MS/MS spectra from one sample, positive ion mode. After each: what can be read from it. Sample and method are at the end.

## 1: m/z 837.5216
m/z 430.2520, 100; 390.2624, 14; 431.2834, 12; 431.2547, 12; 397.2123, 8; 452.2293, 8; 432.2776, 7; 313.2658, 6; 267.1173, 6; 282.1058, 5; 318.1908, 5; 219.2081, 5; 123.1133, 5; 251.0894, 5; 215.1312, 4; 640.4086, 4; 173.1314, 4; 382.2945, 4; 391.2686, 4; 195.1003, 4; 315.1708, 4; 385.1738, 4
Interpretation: C46H74N2NaO10+; most likely C23H37NO5 as [2M+Na]+. No structure assigned. Likely class: Benzene and substituted derivatives. This ion alone may not settle the call. Estimated probability 0.91. Retention time: 412 s.
Peak formulas, by exact mass: 173.1314 = C13H17+; 318.1908 = C15H28NO6+

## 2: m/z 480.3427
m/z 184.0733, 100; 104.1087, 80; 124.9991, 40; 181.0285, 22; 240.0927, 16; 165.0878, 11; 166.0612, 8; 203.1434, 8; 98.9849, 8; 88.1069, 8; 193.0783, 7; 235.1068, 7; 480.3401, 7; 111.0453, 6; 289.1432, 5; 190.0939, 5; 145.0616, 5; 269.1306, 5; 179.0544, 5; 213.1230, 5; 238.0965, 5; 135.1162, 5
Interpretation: C24H51NO6P+; most likely C24H50NO6P as [M+H]+. No structure assigned. Estimated probability 0.95. Retention time: 414 s.
Peak formulas, by exact mass: 98.9849 = H4O4P+; 124.9991 = C2H6O4P+; 135.1162 = C10H15+; 166.0612 = C5H13NO3P+; 203.1434 = C14H19O+; 213.1230 = C8H22O4P+; 235.1068 = C10H20O4P+; 480.3401 = C24H51NO6P+ precursor

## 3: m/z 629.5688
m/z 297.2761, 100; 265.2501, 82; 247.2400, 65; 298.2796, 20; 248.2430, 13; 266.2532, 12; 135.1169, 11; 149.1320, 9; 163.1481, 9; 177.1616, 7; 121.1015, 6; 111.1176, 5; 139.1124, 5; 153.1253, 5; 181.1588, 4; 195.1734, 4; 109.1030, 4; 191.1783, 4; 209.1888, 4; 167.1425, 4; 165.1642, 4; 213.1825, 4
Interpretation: Ion formula C38H77O6+; adduct and structure open. Estimated probability 0.99. Retention time: 513 s.
Peak formulas, by exact mass: 111.1176 = C8H15+; 121.1015 = C9H13+; 135.1169 = C10H15+; 139.1124 = C9H15O+; 149.1320 = C11H17+; 153.1253 = C10H17O+; 163.1481 = C12H19+; 177.1616 = C13H21+; 181.1588 = C12H21O+; 195.1734 = C13H23O+; 247.2400 = C18H31+; 265.2501 = C18H33O+; 297.2761 = C19H37O2+

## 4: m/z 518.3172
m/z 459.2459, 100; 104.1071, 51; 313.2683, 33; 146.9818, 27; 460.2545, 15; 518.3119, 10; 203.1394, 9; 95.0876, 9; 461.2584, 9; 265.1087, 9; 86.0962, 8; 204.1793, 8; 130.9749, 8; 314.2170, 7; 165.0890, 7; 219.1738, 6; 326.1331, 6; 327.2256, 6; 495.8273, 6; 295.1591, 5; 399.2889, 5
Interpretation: Lipid LPC 16:0 (C24H50NO7P, [M+Na]+); chains and positions are not fixed. Estimated probability 0.92. Retention time: 402 s.
Peak formulas, by exact mass: 86.0962 = C5H12N+; 104.1071 = C5H14NO+; 146.9818 = C2H5NaO4P+; 219.1738 = C15H23O+; 327.2256 = C15H36O5P+ (C9H14NNaO2 lost); 459.2459 = C21H41NaO7P+ (C3H9N lost); 461.2584 = C21H43NaO7P+ (C3H7N lost)

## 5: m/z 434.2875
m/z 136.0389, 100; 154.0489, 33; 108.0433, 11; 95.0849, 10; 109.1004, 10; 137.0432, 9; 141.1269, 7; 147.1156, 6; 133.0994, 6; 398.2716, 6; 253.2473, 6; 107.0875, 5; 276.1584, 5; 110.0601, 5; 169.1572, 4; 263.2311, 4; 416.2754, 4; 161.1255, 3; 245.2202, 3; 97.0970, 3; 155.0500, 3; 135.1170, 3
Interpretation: C25H40NO5+; most likely C25H39NO5 as [M+H]+. No structure assigned. Likely class: Benzene and substituted derivatives. Estimated probability 0.97. Retention time: 463 s.
Peak formulas, by exact mass: 95.0849 = C7H11+; 108.0433 = C6H6NO+; 109.1004 = C8H13+; 110.0601 = C6H8NO+; 133.0994 = C10H13+; 136.0389 = C7H6NO2+; 141.1269 = C9H17O+; 147.1156 = C11H15+; 154.0489 = C7H8NO3+; 169.1572 = C11H21O+; 276.1584 = C16H22NO3+ (C9H18O2 lost)

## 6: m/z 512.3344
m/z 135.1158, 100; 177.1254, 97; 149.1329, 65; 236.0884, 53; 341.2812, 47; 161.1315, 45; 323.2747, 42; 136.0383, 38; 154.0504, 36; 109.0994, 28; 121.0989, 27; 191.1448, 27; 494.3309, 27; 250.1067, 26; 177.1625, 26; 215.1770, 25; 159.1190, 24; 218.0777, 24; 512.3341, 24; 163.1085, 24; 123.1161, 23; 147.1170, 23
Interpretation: Ion formula C31H46NO5+; adduct and structure open. Estimated probability 0.98. Retention time: 430 s.
Peak formulas, by exact mass: 109.0994 = C8H13+; 123.1161 = C9H15+; 135.1158 = C10H15+; 136.0383 = C7H6NO2+; 147.1170 = C11H15+; 149.1329 = C11H17+; 154.0504 = C7H8NO3+; 161.1315 = C12H17+; 177.1254 = C12H17O+; 177.1625 = C13H21+; 215.1770 = C16H23+; 250.1067 = C13H16NO4+; 323.2747 = C24H35+ (C7H11NO5 lost); 341.2812 = C24H37O+ (C7H9NO4 lost); 512.3341 = C31H46NO5+ precursor

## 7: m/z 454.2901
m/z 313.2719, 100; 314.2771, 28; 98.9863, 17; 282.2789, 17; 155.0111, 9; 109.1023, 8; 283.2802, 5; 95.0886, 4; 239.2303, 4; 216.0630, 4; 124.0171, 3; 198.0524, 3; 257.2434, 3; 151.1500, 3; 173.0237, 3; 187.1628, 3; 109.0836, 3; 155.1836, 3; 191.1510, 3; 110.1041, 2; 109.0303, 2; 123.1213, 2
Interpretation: Fragments are those of a lysophosphatidylethanolamine. Mass fits LPE 16:0, C21H44NO7P, as [M+H]+. Retention time: 399 s.
Peak formulas, by exact mass: 109.1023 = C8H13+; 282.2789 = C18H36NO+ (C3H9O6P lost); 313.2719 = C19H37O3+ (C2H8NO4P lost)

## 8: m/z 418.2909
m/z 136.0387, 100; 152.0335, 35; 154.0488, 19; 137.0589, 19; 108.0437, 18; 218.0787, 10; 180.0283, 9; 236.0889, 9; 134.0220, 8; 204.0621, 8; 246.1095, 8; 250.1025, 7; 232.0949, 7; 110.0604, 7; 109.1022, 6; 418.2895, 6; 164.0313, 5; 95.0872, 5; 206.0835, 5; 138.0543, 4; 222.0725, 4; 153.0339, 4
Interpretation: C25H40NO4+; most likely C25H39NO4 as [M+H]+. No structure assigned. Estimated probability 0.98. Retention time: 452 s.
Peak formulas, by exact mass: 108.0437 = C6H6NO+; 109.1022 = C8H13+; 110.0604 = C6H8NO+; 134.0220 = C7H4NO2+; 136.0387 = C7H6NO2+; 137.0589 = C8H9O2+; 138.0543 = C7H8NO2+; 152.0335 = C7H6NO3+; 154.0488 = C7H8NO3+; 180.0283 = C8H6NO4+; 218.0787 = C12H12NO3+; 232.0949 = C13H14NO3+ (C12H26O lost); 236.0889 = C12H14NO4+ (C13H26 lost); 246.1095 = C14H16NO3+ (C11H24O lost); 418.2895 = C25H40NO4+ precursor

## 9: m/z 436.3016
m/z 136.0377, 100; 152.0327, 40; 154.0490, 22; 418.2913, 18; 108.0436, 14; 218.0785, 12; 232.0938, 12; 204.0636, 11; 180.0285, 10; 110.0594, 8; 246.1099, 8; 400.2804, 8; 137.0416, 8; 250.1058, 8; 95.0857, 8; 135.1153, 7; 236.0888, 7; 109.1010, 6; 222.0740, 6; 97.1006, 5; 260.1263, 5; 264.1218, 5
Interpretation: Ion formula C25H42NO5+; adduct and structure open. Estimated probability 1.00. Retention time: 452 s.
Peak formulas, by exact mass: 95.0857 = C7H11+; 97.1006 = C7H13+; 108.0436 = C6H6NO+; 109.1010 = C8H13+; 110.0594 = C6H8NO+; 135.1153 = C10H15+; 136.0377 = C7H6NO2+; 152.0327 = C7H6NO3+; 154.0490 = C7H8NO3+; 180.0285 = C8H6NO4+; 204.0636 = C11H10NO3+; 218.0785 = C12H12NO3+; 222.0740 = C11H12NO4+; 232.0938 = C13H14NO3+; 236.0888 = C12H14NO4+; 250.1058 = C13H16NO4+ (C12H26O lost); 264.1218 = C14H18NO4+ (C11H24O lost); 400.2804 = C25H38NO3+ (2 H2O lost); 418.2913 = C25H40NO4+ (H2O lost)

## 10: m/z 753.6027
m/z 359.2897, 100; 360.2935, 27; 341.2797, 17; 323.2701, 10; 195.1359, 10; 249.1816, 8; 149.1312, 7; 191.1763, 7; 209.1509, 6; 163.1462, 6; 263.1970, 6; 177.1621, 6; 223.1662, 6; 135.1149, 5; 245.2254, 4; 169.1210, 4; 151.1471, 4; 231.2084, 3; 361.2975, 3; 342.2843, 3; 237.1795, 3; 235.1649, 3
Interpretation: Ion formula C48H81O6+; adduct and structure open. Likely class: Steroids and steroid derivatives. Estimated probability 1.00. Retention time: 437 s.
Candidates for C24H40O3 [2M+H]+, with the chance of each: Lithocholic acid, CC(CCC(=O)O)C1CCC2C3CCC4CC(O)CCC4(C)C3CCC12C: 0.30; something else: 0.70
Peak formulas, by exact mass: 135.1149 = C10H15+; 149.1312 = C11H17+; 163.1462 = C12H19+; 177.1621 = C13H21+; 195.1359 = C12H19O2+; 209.1509 = C13H21O2+; 245.2254 = C18H29+; 249.1816 = C16H25O2+; 263.1970 = C17H27O2+; 323.2701 = C24H35+; 341.2797 = C24H37O+; 359.2897 = C24H39O2+

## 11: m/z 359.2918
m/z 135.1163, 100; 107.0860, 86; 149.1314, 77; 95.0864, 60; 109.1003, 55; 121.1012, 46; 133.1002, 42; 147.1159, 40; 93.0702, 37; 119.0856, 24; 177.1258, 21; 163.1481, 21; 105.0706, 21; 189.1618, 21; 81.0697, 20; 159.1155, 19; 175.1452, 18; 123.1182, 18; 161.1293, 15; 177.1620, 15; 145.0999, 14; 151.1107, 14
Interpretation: Ion formula C24H39O2+; adduct and structure open. Likely class: Steroids and steroid derivatives. Estimated probability 1.00. Retention time: 437 s.
Peak formulas, by exact mass: 81.0697 = C6H9+; 93.0702 = C7H9+; 95.0864 = C7H11+; 105.0706 = C8H9+; 107.0860 = C8H11+; 109.1003 = C8H13+; 119.0856 = C9H11+; 121.1012 = C9H13+; 133.1002 = C10H13+; 135.1163 = C10H15+; 145.0999 = C11H13+; 147.1159 = C11H15+; 149.1314 = C11H17+; 151.1107 = C10H15O+; 159.1155 = C12H15+; 163.1481 = C12H19+ (C12H20O2 lost); 177.1258 = C12H17O+ (C12H22O lost); 177.1620 = C13H21+ (C11H18O2 lost); 189.1618 = C14H21+ (C10H18O2 lost)

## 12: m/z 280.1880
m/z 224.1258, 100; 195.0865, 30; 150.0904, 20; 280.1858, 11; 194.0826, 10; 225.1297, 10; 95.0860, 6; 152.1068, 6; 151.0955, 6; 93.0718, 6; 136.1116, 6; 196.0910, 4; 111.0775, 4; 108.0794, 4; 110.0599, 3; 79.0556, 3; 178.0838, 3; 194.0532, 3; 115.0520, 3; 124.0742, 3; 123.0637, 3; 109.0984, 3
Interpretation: C16H26NO3+; most likely C16H25NO3 as [M+H]+. No structure assigned. Estimated probability 0.92. Retention time: 404 s.
Peak formulas, by exact mass: 95.0860 = C7H11+ (C9H15NO3 lost); 136.1116 = C9H14N+ (C7H12O3 lost); 150.0904 = C9H12NO+ (C7H14O2 lost); 152.1068 = C9H14NO+ (C7H12O2 lost); 224.1258 = C12H18NO3+ (C4H8 lost)

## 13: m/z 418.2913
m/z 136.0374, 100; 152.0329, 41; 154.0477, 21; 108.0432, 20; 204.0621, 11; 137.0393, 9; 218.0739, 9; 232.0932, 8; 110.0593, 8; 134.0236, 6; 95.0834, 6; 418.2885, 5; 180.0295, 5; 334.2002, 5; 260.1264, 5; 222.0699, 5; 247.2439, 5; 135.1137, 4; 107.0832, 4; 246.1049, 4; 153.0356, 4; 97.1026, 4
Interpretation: C25H40NO4+; most likely C25H39NO4 as [M+H]+. No structure assigned. Likely class: Benzene and substituted derivatives. Estimated probability 0.95. Retention time: 529 s.
Peak formulas, by exact mass: 108.0432 = C6H6NO+; 110.0593 = C6H8NO+; 134.0236 = C7H4NO2+; 136.0374 = C7H6NO2+; 152.0329 = C7H6NO3+; 154.0477 = C7H8NO3+; 180.0295 = C8H6NO4+; 260.1264 = C15H18NO3+ (C10H22O lost); 334.2002 = C19H28NO4+ (C6H12 lost)

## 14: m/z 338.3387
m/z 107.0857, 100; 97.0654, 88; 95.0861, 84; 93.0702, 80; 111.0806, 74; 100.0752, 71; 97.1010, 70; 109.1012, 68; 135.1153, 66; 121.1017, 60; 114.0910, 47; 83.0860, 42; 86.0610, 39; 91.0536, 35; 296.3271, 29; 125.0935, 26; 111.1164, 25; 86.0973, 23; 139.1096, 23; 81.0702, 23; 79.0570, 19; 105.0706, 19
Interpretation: C22H43NO, [M+H]+: FA 22:1 amide or an isomer (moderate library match). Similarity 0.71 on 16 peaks. Retention time: 589 s.
Peak formulas, by exact mass: 95.0861 = C7H11+; 97.1010 = C7H13+; 100.0752 = C5H10NO+; 107.0857 = C8H11+; 109.1012 = C8H13+; 111.0806 = C7H11O+; 114.0910 = C6H12NO+; 121.1017 = C9H13+; 135.1153 = C10H15+; 139.1096 = C9H15O+ (C13H29N lost); 296.3271 = C20H42N+ (C2H2O lost)

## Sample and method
Listed for the study as a whole: Homo sapiens, Bacteria
MS platform: Orbitrap Fusion
Study design: Fecal samples from patients with ulcerative colitis of varying endoscopic severity were profiled by metabolomics and TMT metaproteomics. The design compares severity groups (UC 1 to 5) based on clinical endoscopic scores.
Preparation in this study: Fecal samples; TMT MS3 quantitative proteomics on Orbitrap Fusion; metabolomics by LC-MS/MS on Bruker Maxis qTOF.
Dataset: UC Severity Multiomics MSV000082094
